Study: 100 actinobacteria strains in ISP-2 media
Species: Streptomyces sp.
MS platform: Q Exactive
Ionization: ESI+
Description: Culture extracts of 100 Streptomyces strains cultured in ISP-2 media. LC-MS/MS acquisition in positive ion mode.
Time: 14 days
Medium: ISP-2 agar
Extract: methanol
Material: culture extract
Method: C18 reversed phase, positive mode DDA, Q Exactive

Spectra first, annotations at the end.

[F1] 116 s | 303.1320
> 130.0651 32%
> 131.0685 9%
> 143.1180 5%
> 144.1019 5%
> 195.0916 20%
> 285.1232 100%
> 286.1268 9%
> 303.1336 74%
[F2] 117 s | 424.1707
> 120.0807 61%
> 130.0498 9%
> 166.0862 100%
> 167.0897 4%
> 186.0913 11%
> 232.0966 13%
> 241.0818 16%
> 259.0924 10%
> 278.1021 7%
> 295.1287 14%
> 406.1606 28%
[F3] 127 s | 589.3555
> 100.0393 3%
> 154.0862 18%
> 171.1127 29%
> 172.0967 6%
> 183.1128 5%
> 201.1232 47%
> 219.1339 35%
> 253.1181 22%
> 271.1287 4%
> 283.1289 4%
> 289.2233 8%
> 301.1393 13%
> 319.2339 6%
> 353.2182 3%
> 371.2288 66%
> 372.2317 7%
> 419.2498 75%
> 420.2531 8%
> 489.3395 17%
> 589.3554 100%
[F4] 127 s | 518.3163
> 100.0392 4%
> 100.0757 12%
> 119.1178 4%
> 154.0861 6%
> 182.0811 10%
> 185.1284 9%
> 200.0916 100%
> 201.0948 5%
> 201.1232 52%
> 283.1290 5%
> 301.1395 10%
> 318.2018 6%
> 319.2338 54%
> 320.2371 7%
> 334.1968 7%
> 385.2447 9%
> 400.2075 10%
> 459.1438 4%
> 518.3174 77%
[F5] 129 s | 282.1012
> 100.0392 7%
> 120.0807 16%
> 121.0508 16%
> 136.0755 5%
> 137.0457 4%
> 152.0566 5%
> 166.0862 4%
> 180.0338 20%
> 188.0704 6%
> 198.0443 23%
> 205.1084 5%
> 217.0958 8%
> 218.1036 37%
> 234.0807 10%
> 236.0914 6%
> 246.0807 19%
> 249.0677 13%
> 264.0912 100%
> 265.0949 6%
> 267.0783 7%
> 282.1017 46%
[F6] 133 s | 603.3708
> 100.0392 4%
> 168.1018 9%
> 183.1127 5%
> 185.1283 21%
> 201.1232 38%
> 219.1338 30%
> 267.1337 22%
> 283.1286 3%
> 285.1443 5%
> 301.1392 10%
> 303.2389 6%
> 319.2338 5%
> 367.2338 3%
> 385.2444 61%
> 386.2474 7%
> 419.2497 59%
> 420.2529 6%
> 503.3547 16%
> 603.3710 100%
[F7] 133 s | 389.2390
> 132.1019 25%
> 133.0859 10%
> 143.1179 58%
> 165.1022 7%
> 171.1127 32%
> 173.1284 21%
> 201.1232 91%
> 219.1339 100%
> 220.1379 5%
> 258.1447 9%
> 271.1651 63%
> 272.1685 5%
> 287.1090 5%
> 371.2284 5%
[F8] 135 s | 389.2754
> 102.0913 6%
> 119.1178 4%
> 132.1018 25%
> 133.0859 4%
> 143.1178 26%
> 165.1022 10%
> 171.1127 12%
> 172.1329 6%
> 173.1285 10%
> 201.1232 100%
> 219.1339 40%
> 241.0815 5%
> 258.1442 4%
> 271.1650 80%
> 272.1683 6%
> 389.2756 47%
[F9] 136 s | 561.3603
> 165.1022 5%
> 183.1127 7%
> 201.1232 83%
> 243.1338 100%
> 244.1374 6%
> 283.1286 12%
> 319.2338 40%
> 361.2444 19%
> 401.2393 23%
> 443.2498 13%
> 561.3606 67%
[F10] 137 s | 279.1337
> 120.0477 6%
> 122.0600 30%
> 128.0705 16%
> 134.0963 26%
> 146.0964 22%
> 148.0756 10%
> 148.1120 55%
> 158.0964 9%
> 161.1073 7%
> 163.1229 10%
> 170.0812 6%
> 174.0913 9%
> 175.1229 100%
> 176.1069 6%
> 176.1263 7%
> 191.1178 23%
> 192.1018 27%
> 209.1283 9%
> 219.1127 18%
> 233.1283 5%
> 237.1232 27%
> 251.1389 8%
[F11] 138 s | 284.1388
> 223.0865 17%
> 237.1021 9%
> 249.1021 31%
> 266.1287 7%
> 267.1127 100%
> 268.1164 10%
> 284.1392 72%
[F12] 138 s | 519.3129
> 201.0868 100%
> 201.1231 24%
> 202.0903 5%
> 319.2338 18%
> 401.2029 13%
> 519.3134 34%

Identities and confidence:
F1 (303.1320): Main product ions: 285.1232 C16H17N2O3+, 130.0651 C9H8N+. The ion is C16H19N2O4+.
Possible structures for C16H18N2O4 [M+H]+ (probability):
- Aspergillspin B, OCC(O)C(O)CC(O)c1nccc2c1[nH]c1ccccc12 (39%)
- something else (61%)
F2 (424.1707): C19H26N3O8+; most likely C19H25N3O8 as [M+H]+. No structure assigned. Likely class: Carboxylic acids and derivatives.
Possible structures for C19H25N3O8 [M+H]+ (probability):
- NC(CCC(=O)NC(CCC(=O)NC(Cc1ccccc1)C(=O)O)C(=O)O)C(=O)O (in silico) (16%)
- NC(CCC(=O)NC(CCC(=O)O)C(=O)NC(Cc1ccccc1)C(=O)O)C(=O)O (in silico) (3%)
- something else (81%)
F3 (589.3555): Peaks explained: 419.2498 C18H35N4O7+, 219.1339 C9H19N2O4+, 201.1232 C9H17N2O3+. C26H49N6O9+; most likely C26H48N6O9 as [M+H]+. No structure assigned. Likely class: Fatty Acyls.
F4 (518.3163): C23H44N5O8+; most likely C23H43N5O8 as [M+H]+. No structure assigned.
Possible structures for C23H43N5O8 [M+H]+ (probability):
- NCCCCCN(O)C(=O)CCC(=O)NCCCCCN(O)C(=O)CCC(=O)NCCCCC(=O)O (in silico) (9%)
- CC(C)C(NC(=O)CCC(=O)N(O)CCCCCNC(=O)CCC(=O)N(O)CCCCCN)C(=O)O (in silico) (8%)
- something else (83%)
F5 (282.1012): C11H16N5O2S+; most likely C11H15N5O2S as [M+H]+. No structure assigned. Likely class: Imidazopyrimidines.
Possible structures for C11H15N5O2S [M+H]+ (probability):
- CC(=CCNc1nc(S(C)=O)nc2nc[nH]c12)CO (in silico) (16%)
- something else (84%)
F6 (603.3708): C27H51N6O9+; most likely C27H50N6O9 as [M+H]+. No structure assigned.
Possible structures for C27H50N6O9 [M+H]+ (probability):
- NCCCCCNC(=O)CCC(=O)N(O)CCCCCNC(=O)CCC(=O)N(O)CCCCCNC(=O)CCC(=O)O (in silico) (12%)
- something else (88%)
F7 (389.2390): Main product ions: 219.1339 C9H19N2O4+, 201.1232 C9H17N2O3+. C17H33N4O6+; most likely C17H32N4O6 as [M+H]+. No structure assigned. Likely class: Polypeptides.
F8 (389.2754): C18H37N4O5+; most likely C18H36N4O5 as [M+H]+. No structure assigned. Likely class: Fatty Acyls.
Possible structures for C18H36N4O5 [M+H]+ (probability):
- CCCC(=O)N(O)CCCCCNC(=O)CCC(=O)N(O)CCCCCN (50%)
- something else (50%)
F9 (561.3603): C25H48N6O8, seen as [M+H]+. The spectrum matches deferoxamine, N(O)(CCCCCNC(=O)CCC(=O)N(O)CCCCCN)C(=O)CCC(=O)NCCCCCN(O)C(C)=O (MSI level 2).
F10 (279.1337): Best ion formula, uncertain: C14H19N2O4+.
F11 (284.1388): C16H18N3O2+; most likely C16H17N3O2 as [M+H]+. No structure assigned.
F12 (519.3129): Level 3: related to the [M+H]+ ion of deferoxamine, CC(=O)N(O)CCCCCNC(=O)CCC(=O)N(O)CCCCCNC(=O)CCC(=O)N(O)CCCCCN, with -C3H6 (-42.0470 Da). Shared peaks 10, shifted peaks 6. Formula C22H42N6O8, [M+H]+. The formula is firmer than the structure.
